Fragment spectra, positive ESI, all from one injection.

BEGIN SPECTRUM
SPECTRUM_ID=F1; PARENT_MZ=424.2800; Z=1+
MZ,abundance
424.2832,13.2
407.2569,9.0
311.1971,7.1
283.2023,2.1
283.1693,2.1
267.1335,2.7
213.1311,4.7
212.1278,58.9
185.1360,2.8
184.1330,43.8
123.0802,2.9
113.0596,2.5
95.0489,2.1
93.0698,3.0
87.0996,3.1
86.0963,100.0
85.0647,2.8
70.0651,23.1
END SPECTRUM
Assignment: C22H38N3O5+; most likely C22H37N3O5 as [M+H]+. No structure assigned. Observed at 4.4 min.
Fragment ions: m/z 424.2832 C22H38N3O5+ precursor; m/z 212.1278 C11H18NO3+; m/z 184.1330 C10H18NO2+; m/z 86.0963 C5H12N+; m/z 70.0651 C4H8N+

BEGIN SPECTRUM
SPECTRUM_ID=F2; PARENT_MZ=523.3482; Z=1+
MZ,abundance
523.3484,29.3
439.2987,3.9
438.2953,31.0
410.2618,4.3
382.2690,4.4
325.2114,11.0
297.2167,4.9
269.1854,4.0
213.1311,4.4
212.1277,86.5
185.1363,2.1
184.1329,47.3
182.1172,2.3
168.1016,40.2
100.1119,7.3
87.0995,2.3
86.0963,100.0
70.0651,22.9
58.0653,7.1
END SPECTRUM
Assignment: C27H47N4O6+; most likely C27H46N4O6 as [M+H]+. No structure assigned. Likely class: Peptidomimetics. Observed at 4.4 min.
Fragment ions: m/z 523.3484 C27H47N4O6+ precursor; m/z 438.2953 C23H40N3O5+ loss of C4H7NO; m/z 382.2690 C20H36N3O4+ loss of C7H11NO2; m/z 325.2114 C17H29N2O4+ loss of C10H18N2O2; m/z 297.2167 C16H29N2O3+; m/z 269.1854 C14H25N2O3+; m/z 212.1277 C11H18NO3+; m/z 184.1329 C10H18NO2+; m/z 168.1016 C9H14NO2+; m/z 100.1119 C6H14N+; m/z 86.0963 C5H12N+; m/z 70.0651 C4H8N+; m/z 58.0653 C3H8N+

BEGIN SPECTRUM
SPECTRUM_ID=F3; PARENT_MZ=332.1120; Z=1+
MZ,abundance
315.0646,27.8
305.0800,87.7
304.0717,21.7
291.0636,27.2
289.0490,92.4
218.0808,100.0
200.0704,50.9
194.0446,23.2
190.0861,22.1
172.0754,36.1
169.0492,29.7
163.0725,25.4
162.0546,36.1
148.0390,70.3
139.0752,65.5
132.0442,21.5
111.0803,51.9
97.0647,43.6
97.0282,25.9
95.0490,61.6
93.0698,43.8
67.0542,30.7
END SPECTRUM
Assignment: The ion is C17H18NO6+. Observed at 4.4 min.
Fragment ions: m/z 218.0808 C12H12NO3+ loss of C5H6O3; m/z 200.0704 C12H10NO2+ loss of C5H8O4; m/z 194.0446 C9H8NO4+ loss of C8H10O2; m/z 190.0861 C11H12NO2+ loss of C6H6O4; m/z 172.0754 C11H10NO+ loss of C6H8O5; m/z 169.0492 C8H9O4+ loss of C9H9NO2; m/z 162.0546 C9H8NO2+ loss of C8H10O4; m/z 148.0390 C8H6NO2+ loss of C9H12O4; m/z 139.0752 C8H11O2+ loss of C9H7NO4; m/z 132.0442 C8H6NO+; m/z 111.0803 C7H11O+; m/z 97.0647 C6H9O+; m/z 97.0282 C5H5O2+; m/z 95.0490 C6H7O+; m/z 93.0698 C7H9+; m/z 67.0542 C5H7+

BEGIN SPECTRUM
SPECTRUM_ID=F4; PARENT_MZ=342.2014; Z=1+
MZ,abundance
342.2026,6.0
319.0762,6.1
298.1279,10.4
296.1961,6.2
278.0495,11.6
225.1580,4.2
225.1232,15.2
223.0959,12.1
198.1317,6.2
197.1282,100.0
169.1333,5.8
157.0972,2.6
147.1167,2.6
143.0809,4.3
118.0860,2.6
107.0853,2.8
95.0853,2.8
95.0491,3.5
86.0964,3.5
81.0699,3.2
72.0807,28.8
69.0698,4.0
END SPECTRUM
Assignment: C16H28N3O5+; most likely C16H27N3O5 as [M+H]+. No structure assigned. Likely class: Carboxylic acids and derivatives. Observed at 4.4 min.
Fragment ions: m/z 342.2026 C16H28N3O5+ precursor; m/z 296.1961 C15H26N3O3+ loss of CH2O2; m/z 225.1232 C11H17N2O3+ loss of C5H11NO2; m/z 223.0959 C12H15O4+ loss of C4H13N3O; m/z 197.1282 C10H17N2O2+ loss of C6H11NO3; m/z 169.1333 C9H17N2O+ loss of C7H11NO4; m/z 143.0809 C6H11N2O2+ loss of C10H17NO3; m/z 72.0807 C4H10N+

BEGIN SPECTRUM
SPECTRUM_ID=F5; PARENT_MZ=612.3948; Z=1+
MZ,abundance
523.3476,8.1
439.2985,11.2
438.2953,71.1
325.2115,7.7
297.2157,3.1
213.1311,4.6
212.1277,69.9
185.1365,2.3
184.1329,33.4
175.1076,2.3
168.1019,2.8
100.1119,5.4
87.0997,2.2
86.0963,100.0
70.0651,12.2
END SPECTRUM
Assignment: C30H54N5O8+; most likely C30H53N5O8 as [M+H]+. No structure assigned. Observed at 4.4 min.
Fragment ions: m/z 523.3476 C27H47N4O6+ loss of C3H7NO2; m/z 438.2953 C23H40N3O5+ loss of C7H14N2O3; m/z 325.2115 C17H29N2O4+; m/z 212.1277 C11H18NO3+; m/z 184.1329 C10H18NO2+; m/z 100.1119 C6H14N+; m/z 86.0963 C5H12N+; m/z 70.0651 C4H8N+

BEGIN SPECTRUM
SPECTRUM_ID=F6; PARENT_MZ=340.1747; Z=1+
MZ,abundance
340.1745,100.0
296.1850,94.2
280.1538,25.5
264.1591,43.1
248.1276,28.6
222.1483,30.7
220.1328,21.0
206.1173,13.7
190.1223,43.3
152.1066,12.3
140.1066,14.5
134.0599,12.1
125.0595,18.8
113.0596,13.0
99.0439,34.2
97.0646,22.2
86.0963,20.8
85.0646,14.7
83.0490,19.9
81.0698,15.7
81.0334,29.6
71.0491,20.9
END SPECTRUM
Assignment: The ion is C17H26NO6+. Observed at 4.4 min.
Fragment ions: m/z 340.1745 C17H26NO6+ precursor; m/z 296.1850 C16H26NO4+ loss of CO2; m/z 280.1538 C15H22NO4+ loss of C2H4O2; m/z 264.1591 C15H22NO3+ loss of C2H4O3; m/z 248.1276 C14H18NO3+ loss of C3H8O3; m/z 222.1483 C13H20NO2+ loss of C4H6O4; m/z 220.1328 C13H18NO2+ loss of C4H8O4; m/z 206.1173 C12H16NO2+ loss of C5H10O4; m/z 190.1223 C12H16NO+ loss of C5H10O5; m/z 152.1066 C9H14NO+ loss of C8H12O5; m/z 140.1066 C8H14NO+; m/z 134.0599 C8H8NO+; m/z 125.0595 C7H9O2+; m/z 113.0596 C6H9O2+; m/z 99.0439 C5H7O2+; m/z 97.0646 C6H9O+; m/z 86.0963 C5H12N+; m/z 85.0646 C5H9O+; m/z 83.0490 C5H7O+; m/z 81.0698 C6H9+; m/z 81.0334 C5H5O+; m/z 71.0491 C4H7O+

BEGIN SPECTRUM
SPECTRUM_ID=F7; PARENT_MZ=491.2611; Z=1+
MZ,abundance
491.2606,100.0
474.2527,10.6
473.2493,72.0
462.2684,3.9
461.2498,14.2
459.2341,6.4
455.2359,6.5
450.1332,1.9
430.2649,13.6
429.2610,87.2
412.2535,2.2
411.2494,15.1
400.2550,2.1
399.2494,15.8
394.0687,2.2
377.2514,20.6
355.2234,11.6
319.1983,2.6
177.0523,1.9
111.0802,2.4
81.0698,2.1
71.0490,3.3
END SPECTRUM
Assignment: C25H40NaO8+; most likely C25H40O8 as [M+Na]+. No structure assigned. Observed at 4.5 min.
Fragment ions: m/z 491.2606 C25H40NaO8+ precursor; m/z 473.2493 C25H38NaO7+ loss of H2O; m/z 461.2498 C24H38NaO7+ loss of CH2O; m/z 459.2341 C24H36NaO7+ loss of CH4O; m/z 429.2610 C24H38NaO5+ loss of CH2O3; m/z 411.2494 C24H36NaO4+ loss of CH4O4; m/z 399.2494 C23H36NaO4+ loss of C2H4O4; m/z 377.2514 C19H37O7+ loss of C6H3NaO; m/z 355.2234 C21H32NaO3+ loss of C4H8O5

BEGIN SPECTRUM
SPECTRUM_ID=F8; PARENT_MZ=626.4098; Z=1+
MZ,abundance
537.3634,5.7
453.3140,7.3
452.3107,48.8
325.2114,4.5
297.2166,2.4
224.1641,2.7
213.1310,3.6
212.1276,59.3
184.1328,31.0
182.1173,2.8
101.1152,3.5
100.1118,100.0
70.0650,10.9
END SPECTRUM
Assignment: C31H56N5O8+; most likely C31H55N5O8 as [M+H]+. No structure assigned. Observed at 4.6 min.
Fragment ions: m/z 537.3634 C28H49N4O6+ loss of C3H7NO2; m/z 452.3107 C24H42N3O5+ loss of C7H14N2O3; m/z 325.2114 C17H29N2O4+; m/z 212.1276 C11H18NO3+; m/z 184.1328 C10H18NO2+; m/z 100.1118 C6H14N+; m/z 70.0650 C4H8N+

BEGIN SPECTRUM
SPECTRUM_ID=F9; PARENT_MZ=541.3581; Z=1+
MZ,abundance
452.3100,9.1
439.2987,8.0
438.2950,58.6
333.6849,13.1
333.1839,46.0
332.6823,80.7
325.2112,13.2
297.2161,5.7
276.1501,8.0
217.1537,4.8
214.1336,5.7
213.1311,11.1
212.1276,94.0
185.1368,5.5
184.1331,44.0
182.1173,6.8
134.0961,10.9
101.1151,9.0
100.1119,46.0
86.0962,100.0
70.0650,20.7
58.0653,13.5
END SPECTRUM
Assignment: C27H49N4O7+; most likely C27H48N4O7 as [M+H]+. No structure assigned. Likely class: Carboxylic acids and derivatives. Observed at 4.6 min.
Fragment ions: m/z 452.3100 C24H42N3O5+ loss of C3H7NO2; m/z 438.2950 C23H40N3O5+ loss of C4H9NO2; m/z 325.2112 C17H29N2O4+; m/z 297.2161 C16H29N2O3+; m/z 217.1537 C10H21N2O3+; m/z 212.1276 C11H18NO3+; m/z 184.1331 C10H18NO2+; m/z 182.1173 C10H16NO2+; m/z 134.0961 C9H12N+; m/z 100.1119 C6H14N+; m/z 86.0962 C5H12N+; m/z 70.0650 C4H8N+; m/z 58.0653 C3H8N+

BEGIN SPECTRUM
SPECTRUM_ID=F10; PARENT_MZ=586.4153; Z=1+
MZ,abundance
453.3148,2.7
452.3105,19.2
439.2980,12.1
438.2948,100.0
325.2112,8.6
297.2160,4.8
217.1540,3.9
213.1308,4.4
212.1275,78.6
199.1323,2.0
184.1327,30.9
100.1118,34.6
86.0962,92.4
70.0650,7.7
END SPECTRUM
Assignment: C29H56N5O7+; most likely C29H52N4O7 as [M+NH4]+. No structure assigned. Observed at 4.6 min.
Fragment ions: m/z 452.3105 C24H42N3O5+ loss of C5H14N2O2; m/z 438.2948 C23H40N3O5+ loss of C6H16N2O2; m/z 325.2112 C17H29N2O4+; m/z 297.2160 C16H29N2O3+; m/z 212.1275 C11H18NO3+; m/z 184.1327 C10H18NO2+; m/z 100.1118 C6H14N+; m/z 86.0962 C5H12N+; m/z 70.0650 C4H8N+

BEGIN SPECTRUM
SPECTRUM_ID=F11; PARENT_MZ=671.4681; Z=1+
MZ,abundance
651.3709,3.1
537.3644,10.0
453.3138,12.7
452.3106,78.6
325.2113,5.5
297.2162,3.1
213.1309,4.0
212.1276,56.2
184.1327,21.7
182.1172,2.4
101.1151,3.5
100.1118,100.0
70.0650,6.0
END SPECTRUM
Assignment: C33H63N6O8+; most likely C33H59N5O8 as [M+NH4]+. No structure assigned. Observed at 4.6 min.
Fragment ions: m/z 537.3644 C28H49N4O6+ loss of C5H14N2O2; m/z 452.3106 C24H42N3O5+; m/z 325.2113 C17H29N2O4+; m/z 212.1276 C11H18NO3+; m/z 184.1327 C10H18NO2+; m/z 100.1118 C6H14N+; m/z 70.0650 C4H8N+

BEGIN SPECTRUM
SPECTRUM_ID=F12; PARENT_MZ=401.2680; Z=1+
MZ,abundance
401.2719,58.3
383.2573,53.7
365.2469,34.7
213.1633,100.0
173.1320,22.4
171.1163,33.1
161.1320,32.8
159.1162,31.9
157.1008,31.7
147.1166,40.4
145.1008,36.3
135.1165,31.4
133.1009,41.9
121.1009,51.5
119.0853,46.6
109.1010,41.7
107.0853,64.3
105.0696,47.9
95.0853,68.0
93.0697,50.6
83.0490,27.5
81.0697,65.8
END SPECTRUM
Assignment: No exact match. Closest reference: Bufalin, CC12CCC(O)CC1CCC1C2CCC2(C)C(c3ccc(=O)oc3)CCC12O ([M+H]+ 387.2530), shifted by +14.0157 (+CH2). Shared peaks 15, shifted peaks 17. Formula C25H36O4, [M+H]+. Treat the relationship as a lead only. Observed at 4.6 min.
Fragment ions: m/z 401.2719 C25H37O4+ precursor; m/z 383.2573 C25H35O3+ loss of H2O; m/z 365.2469 C25H33O2+ loss of 2 H2O; m/z 213.1633 C16H21+ loss of C9H16O4; m/z 173.1320 C13H17+; m/z 171.1163 C13H15+; m/z 161.1320 C12H17+; m/z 159.1162 C12H15+; m/z 157.1008 C12H13+; m/z 147.1166 C11H15+; m/z 145.1008 C11H13+; m/z 135.1165 C10H15+; m/z 133.1009 C10H13+; m/z 119.0853 C9H11+; m/z 109.1010 C8H13+; m/z 107.0853 C8H11+; m/z 105.0696 C8H9+; m/z 95.0853 C7H11+; m/z 93.0697 C7H9+; m/z 81.0697 C6H9+

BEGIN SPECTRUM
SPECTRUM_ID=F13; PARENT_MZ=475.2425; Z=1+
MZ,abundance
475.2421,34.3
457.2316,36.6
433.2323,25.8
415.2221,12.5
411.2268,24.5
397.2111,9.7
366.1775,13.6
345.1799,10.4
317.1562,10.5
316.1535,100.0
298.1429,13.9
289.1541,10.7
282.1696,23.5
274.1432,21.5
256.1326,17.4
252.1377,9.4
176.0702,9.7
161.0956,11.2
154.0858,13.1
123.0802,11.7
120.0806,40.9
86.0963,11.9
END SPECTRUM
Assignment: C25H35N2O7+ fits the precursor and fragments; [M+H]+ of C25H34N2O7. Structure not assigned. Observed at 4.7 min.
Fragment ions: m/z 475.2421 C25H35N2O7+ precursor; m/z 457.2316 C25H33N2O6+ loss of H2O; m/z 433.2323 C23H33N2O6+ loss of C2H2O; m/z 415.2221 C23H31N2O5+ loss of C2H4O2; m/z 411.2268 C24H31N2O4+ loss of CH2O2 + H2O; m/z 397.2111 C23H29N2O4+ loss of C2H6O3; m/z 366.1775 C18H26N2O6+•; m/z 345.1799 C19H25N2O4+ loss of C6H10O3; m/z 316.1535 C18H22NO4+ loss of C7H13NO3; m/z 298.1429 C18H20NO3+ loss of C7H15NO4; m/z 289.1541 C16H21N2O3+ loss of C9H14O4; m/z 282.1696 C15H24NO4+ loss of C10H11NO3; m/z 274.1432 C16H20NO3+; m/z 256.1326 C16H18NO2+; m/z 252.1377 C17H18NO+; m/z 176.0702 C10H10NO2+; m/z 161.0956 C11H13O+; m/z 154.0858 C8H12NO2+; m/z 123.0802 C8H11O+; m/z 120.0806 C8H10N+; m/z 86.0963 C5H12N+

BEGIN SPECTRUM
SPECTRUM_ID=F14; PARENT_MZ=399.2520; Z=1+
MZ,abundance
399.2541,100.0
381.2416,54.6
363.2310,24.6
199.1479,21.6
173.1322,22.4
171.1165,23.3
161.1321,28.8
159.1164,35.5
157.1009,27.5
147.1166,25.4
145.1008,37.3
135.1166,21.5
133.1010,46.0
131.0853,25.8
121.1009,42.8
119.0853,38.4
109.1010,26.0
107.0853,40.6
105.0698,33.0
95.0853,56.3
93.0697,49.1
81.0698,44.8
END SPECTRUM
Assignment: The ion is C25H35O4+. Observed at 4.7 min.
Fragment ions: m/z 399.2541 C25H35O4+ precursor; m/z 381.2416 C25H33O3+ loss of H2O; m/z 363.2310 C25H31O2+ loss of 2 H2O; m/z 199.1479 C15H19+; m/z 173.1322 C13H17+; m/z 171.1165 C13H15+; m/z 161.1321 C12H17+; m/z 159.1164 C12H15+; m/z 157.1009 C12H13+; m/z 147.1166 C11H15+; m/z 145.1008 C11H13+; m/z 135.1166 C10H15+; m/z 133.1010 C10H13+; m/z 131.0853 C10H11+; m/z 119.0853 C9H11+; m/z 109.1010 C8H13+; m/z 107.0853 C8H11+; m/z 105.0698 C8H9+; m/z 95.0853 C7H11+; m/z 93.0697 C7H9+; m/z 81.0698 C6H9+

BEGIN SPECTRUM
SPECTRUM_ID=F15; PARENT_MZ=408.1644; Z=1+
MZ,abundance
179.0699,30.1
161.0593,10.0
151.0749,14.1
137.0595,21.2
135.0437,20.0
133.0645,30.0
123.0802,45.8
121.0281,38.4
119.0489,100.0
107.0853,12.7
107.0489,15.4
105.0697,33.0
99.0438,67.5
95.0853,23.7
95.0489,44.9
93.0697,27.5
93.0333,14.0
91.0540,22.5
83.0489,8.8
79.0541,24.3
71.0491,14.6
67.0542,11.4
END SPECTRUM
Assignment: C20H26NO8+; most likely C20H22O8 as [M+NH4]+. No structure assigned. Observed at 4.7 min.
Fragment ions: m/z 179.0699 C10H11O3+; m/z 161.0593 C10H9O2+; m/z 151.0749 C9H11O2+; m/z 137.0595 C8H9O2+; m/z 135.0437 C8H7O2+; m/z 133.0645 C9H9O+; m/z 123.0802 C8H11O+; m/z 121.0281 C7H5O2+; m/z 119.0489 C8H7O+; m/z 107.0853 C8H11+; m/z 107.0489 C7H7O+; m/z 105.0697 C8H9+; m/z 99.0438 C5H7O2+; m/z 95.0853 C7H11+; m/z 95.0489 C6H7O+; m/z 93.0697 C7H9+; m/z 93.0333 C6H5O+; m/z 91.0540 C7H7+; m/z 83.0489 C5H7O+; m/z 79.0541 C6H7+; m/z 71.0491 C4H7O+; m/z 67.0542 C5H7+

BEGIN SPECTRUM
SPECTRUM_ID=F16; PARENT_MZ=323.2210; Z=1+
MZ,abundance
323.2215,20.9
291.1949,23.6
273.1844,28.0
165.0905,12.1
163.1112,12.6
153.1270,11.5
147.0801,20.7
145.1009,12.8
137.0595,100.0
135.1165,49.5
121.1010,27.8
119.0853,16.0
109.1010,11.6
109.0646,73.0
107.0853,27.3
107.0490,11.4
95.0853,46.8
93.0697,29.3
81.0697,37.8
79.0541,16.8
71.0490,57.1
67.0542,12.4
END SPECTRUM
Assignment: Level 3: related to the [M+H]+ ion of 5-(1,2,4a,5-tetramethyl-7-oxo-3,4,8,8a-tetrahydro-2H-naphthalen-1-yl)-3-methylpentanoic acid, CC1=CC(=O)CC2C1(C)CCC(C)C2(C)CCC(C)CC(=O)O, with +O -CH2 (+1.9793 Da). (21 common, 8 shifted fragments) Ion C19H31O4+, neutral C19H30O4. The scaffold is a hypothesis. Observed at 4.7 min.
Fragment ions: m/z 323.2215 C19H31O4+ precursor; m/z 165.0905 C10H13O2+ loss of C9H18O2; m/z 163.1112 C11H15O+ loss of C8H16O3; m/z 147.0801 C10H11O+ loss of C9H20O3; m/z 145.1009 C11H13+ loss of C8H18O4; m/z 137.0595 C8H9O2+ loss of C11H22O2; m/z 135.1165 C10H15+ loss of C9H16O4; m/z 119.0853 C9H11+; m/z 109.1010 C8H13+; m/z 109.0646 C7H9O+; m/z 107.0853 C8H11+; m/z 107.0490 C7H7O+; m/z 95.0853 C7H11+; m/z 93.0697 C7H9+; m/z 81.0697 C6H9+; m/z 79.0541 C6H7+; m/z 71.0490 C4H7O+; m/z 67.0542 C5H7+

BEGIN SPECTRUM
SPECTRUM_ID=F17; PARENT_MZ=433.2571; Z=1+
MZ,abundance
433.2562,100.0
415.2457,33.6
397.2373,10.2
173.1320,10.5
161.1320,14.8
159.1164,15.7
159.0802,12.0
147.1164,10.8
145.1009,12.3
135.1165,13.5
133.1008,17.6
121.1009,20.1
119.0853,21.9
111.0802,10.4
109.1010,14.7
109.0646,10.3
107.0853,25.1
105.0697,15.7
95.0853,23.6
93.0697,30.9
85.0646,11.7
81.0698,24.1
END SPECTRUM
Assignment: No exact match. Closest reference: Gamabufotalin, CC12CCC(O)CC1CCC1C2C(O)CC2(C)C(c3ccc(=O)oc3)CCC12O ([M+H]+ 403.2479), shifted by +30.0106 (+CH2O). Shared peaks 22, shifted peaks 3. Likely C25H36O6, observed as [M+H]+. The formula is firmer than the structure. Observed at 4.7 min.
Fragment ions: m/z 433.2562 C25H37O6+ precursor; m/z 173.1320 C13H17+; m/z 161.1320 C12H17+; m/z 159.1164 C12H15+; m/z 159.0802 C11H11O+; m/z 147.1164 C11H15+; m/z 145.1009 C11H13+; m/z 135.1165 C10H15+; m/z 133.1008 C10H13+; m/z 119.0853 C9H11+; m/z 111.0802 C7H11O+; m/z 109.1010 C8H13+; m/z 109.0646 C7H9O+; m/z 107.0853 C8H11+; m/z 105.0697 C8H9+; m/z 95.0853 C7H11+; m/z 93.0697 C7H9+; m/z 81.0698 C6H9+

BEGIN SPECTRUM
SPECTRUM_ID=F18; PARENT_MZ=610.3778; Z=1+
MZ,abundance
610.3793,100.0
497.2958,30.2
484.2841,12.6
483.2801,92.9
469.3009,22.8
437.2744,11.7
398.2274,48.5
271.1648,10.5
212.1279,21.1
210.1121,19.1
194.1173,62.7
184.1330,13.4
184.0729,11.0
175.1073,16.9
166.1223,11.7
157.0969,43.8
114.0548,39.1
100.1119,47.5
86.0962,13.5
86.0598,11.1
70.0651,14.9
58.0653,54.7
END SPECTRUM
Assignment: C30H52N5O8+; most likely C30H51N5O8 as [M+H]+. No structure assigned. Likely class: Peptidomimetics. Observed at 4.8 min.
Fragment ions: m/z 610.3793 C30H52N5O8+ precursor; m/z 497.2958 C24H41N4O7+ loss of C6H11NO; m/z 483.2801 C23H39N4O7+ loss of C7H13NO; m/z 469.3009 C23H41N4O6+ loss of C7H11NO2; m/z 437.2744 C22H37N4O5+ loss of C8H15NO3; m/z 398.2274 C19H32N3O6+; m/z 271.1648 C13H23N2O4+; m/z 212.1279 C11H18NO3+; m/z 210.1121 C11H16NO3+; m/z 194.1173 C11H16NO2+; m/z 184.1330 C10H18NO2+; m/z 184.0729 C9H12O4+•; m/z 175.1073 C7H15N2O3+; m/z 166.1223 C10H16NO+; m/z 157.0969 C7H13N2O2+; m/z 114.0548 C5H8NO2+; m/z 100.1119 C6H14N+; m/z 86.0962 C5H12N+; m/z 86.0598 C4H8NO+; m/z 70.0651 C4H8N+; m/z 58.0653 C3H8N+

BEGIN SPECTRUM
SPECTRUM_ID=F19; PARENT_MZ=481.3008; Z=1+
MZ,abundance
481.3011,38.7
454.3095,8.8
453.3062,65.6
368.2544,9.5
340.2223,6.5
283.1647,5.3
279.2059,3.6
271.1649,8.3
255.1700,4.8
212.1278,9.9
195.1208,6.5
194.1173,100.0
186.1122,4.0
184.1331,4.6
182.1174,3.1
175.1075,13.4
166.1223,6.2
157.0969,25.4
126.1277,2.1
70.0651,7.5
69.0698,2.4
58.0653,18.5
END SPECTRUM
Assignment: C24H41N4O6+; most likely C24H40N4O6 as [M+H]+. No structure assigned. Likely class: Peptidomimetics. Observed at 4.8 min.
Fragment ions: m/z 481.3011 C24H41N4O6+ precursor; m/z 453.3062 C23H41N4O5+ loss of CO; m/z 368.2544 C19H34N3O4+ loss of C5H7NO2; m/z 340.2223 C17H30N3O4+ loss of C7H11NO2; m/z 283.1647 C14H23N2O4+ loss of C10H18N2O2; m/z 271.1649 C13H23N2O4+; m/z 255.1700 C13H23N2O3+; m/z 212.1278 C11H18NO3+; m/z 194.1173 C11H16NO2+; m/z 184.1331 C10H18NO2+; m/z 175.1075 C7H15N2O3+; m/z 166.1223 C10H16NO+; m/z 157.0969 C7H13N2O2+; m/z 70.0651 C4H8N+; m/z 58.0653 C3H8N+

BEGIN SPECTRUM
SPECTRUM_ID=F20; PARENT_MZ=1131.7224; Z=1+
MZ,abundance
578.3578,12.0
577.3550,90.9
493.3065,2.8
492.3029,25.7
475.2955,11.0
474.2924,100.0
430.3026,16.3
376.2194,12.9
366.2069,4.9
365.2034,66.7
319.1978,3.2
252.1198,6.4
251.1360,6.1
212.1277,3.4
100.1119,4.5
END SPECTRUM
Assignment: The ion is C56H100N8NaO14+. Likely class: Carboxylic acids and derivatives. Observed at 4.8 min.
Fragment ions: m/z 100.1119 C6H14N+

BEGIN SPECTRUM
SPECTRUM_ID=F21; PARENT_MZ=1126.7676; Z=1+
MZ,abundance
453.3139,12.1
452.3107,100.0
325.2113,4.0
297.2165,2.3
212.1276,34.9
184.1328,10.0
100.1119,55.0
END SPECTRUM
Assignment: The ion is C56H104N9O14+. This ion alone may not settle the call. Observed at 4.8 min.
Fragment ions: m/z 452.3107 C24H42N3O5+; m/z 325.2113 C17H29N2O4+; m/z 212.1276 C11H18NO3+; m/z 184.1328 C10H18NO2+; m/z 100.1119 C6H14N+

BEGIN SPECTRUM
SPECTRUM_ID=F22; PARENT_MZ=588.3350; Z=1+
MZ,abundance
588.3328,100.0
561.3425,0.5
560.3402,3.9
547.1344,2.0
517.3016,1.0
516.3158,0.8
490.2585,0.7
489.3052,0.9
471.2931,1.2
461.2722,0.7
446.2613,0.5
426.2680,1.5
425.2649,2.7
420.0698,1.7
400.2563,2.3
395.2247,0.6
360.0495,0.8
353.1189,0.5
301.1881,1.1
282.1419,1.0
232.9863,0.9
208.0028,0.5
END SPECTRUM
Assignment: C28H47N5NaO7+; most likely C28H47N5O7 as [M+Na]+. No structure assigned. Likely class: Peptidomimetics. Observed at 4.9 min.
Fragment ions: m/z 588.3328 C28H47N5NaO7+ precursor; m/z 560.3402 C27H47N5NaO6+ loss of CO; m/z 517.3016 C27H41N4O6+ loss of CH6NNaO; m/z 471.2931 C24H40N4NaO4+ loss of C4H7NO3; m/z 461.2722 C22H38N4NaO5+ loss of C6H9NO2; m/z 426.2680 C18H37N5NaO5+ loss of C10H10O2; m/z 400.2563 C21H35N3NaO3+ loss of C7H12N2O4; m/z 395.2247 C17H32N4NaO5+ loss of C11H15NO2; m/z 353.1189 C13H20N3NaO7+•; m/z 301.1881 C16H26N2NaO2+; m/z 282.1419 C11H21N3NaO4+

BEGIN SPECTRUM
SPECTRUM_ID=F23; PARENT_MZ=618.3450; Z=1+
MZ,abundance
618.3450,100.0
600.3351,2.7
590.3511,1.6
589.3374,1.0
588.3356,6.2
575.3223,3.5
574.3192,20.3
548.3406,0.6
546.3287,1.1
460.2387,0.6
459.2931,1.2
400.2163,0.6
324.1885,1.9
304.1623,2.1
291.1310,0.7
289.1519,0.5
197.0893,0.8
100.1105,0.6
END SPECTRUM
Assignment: C29H49N5NaO8+; most likely C29H49N5O8 as [M+Na]+. No structure assigned. Likely class: Peptidomimetics. Observed at 4.9 min.
Fragment ions: m/z 618.3450 C29H49N5NaO8+ precursor; m/z 600.3351 C29H47N5NaO7+ loss of H2O; m/z 590.3511 C28H49N5NaO7+ loss of CO; m/z 588.3356 C28H47N5NaO7+ loss of CH2O; m/z 574.3192 C27H45N5NaO7+ loss of C2H4O; m/z 546.3287 C28H44N5O6+ loss of CH5NaO2; m/z 324.1885 C14H27N3NaO4+; m/z 304.1623 C14H23N3NaO3+

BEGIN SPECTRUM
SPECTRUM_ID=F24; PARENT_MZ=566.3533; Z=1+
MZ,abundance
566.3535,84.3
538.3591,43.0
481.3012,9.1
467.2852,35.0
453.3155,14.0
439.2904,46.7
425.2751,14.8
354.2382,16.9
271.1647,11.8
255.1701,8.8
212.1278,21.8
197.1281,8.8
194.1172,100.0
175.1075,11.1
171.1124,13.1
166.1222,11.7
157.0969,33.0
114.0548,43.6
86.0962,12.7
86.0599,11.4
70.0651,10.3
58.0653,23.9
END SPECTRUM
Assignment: The ion is C28H48N5O7+. Likely class: Peptidomimetics. Observed at 5.0 min.
Fragment ions: m/z 566.3535 C28H48N5O7+ precursor; m/z 538.3591 C27H48N5O6+ loss of CO; m/z 481.3012 C24H41N4O6+ loss of C4H7NO; m/z 467.2852 C23H39N4O6+ loss of C5H9NO; m/z 439.2904 C22H39N4O5+ loss of C6H9NO2; m/z 425.2751 C21H37N4O5+ loss of C7H11NO2; m/z 354.2382 C18H32N3O4+; m/z 271.1647 C13H23N2O4+; m/z 255.1701 C13H23N2O3+; m/z 212.1278 C11H18NO3+; m/z 197.1281 C10H17N2O2+; m/z 194.1172 C11H16NO2+; m/z 175.1075 C7H15N2O3+; m/z 171.1124 C8H15N2O2+; m/z 166.1222 C10H16NO+; m/z 157.0969 C7H13N2O2+; m/z 114.0548 C5H8NO2+; m/z 86.0962 C5H12N+; m/z 86.0599 C4H8NO+; m/z 70.0651 C4H8N+; m/z 58.0653 C3H8N+

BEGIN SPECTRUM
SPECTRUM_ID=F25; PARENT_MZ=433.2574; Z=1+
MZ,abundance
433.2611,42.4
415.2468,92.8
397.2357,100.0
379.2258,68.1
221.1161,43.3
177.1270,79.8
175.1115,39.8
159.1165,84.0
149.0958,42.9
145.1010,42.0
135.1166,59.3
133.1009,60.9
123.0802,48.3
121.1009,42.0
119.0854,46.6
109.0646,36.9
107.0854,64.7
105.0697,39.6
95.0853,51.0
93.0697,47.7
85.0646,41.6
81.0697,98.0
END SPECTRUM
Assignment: The ion is C25H37O6+. Observed at 5.1 min.
Fragment ions: m/z 433.2611 C25H37O6+ precursor; m/z 415.2468 C25H35O5+ loss of H2O; m/z 397.2357 C25H33O4+ loss of 2 H2O; m/z 379.2258 C25H31O3+ loss of 3 H2O; m/z 221.1161 C13H17O3+; m/z 177.1270 C12H17O+; m/z 175.1115 C12H15O+; m/z 159.1165 C12H15+; m/z 149.0958 C10H13O+; m/z 145.1010 C11H13+; m/z 135.1166 C10H15+; m/z 133.1009 C10H13+; m/z 123.0802 C8H11O+; m/z 119.0854 C9H11+; m/z 109.0646 C7H9O+; m/z 107.0854 C8H11+; m/z 105.0697 C8H9+; m/z 95.0853 C7H11+; m/z 93.0697 C7H9+; m/z 85.0646 C5H9O+; m/z 81.0697 C6H9+

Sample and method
Organism or sample type: Alternaria
MS platform: Q Exactive
Preparation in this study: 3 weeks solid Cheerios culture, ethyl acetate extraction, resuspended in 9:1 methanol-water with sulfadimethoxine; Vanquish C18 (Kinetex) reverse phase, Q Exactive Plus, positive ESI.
Time: 3 weeks
Method: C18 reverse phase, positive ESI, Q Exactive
Extract: ethyl acetate
Material: fungal culture extract
Study: Chemical and Genetic Fungal Diversity
Keywords: LCMS, ALTERNARIA
MassIVE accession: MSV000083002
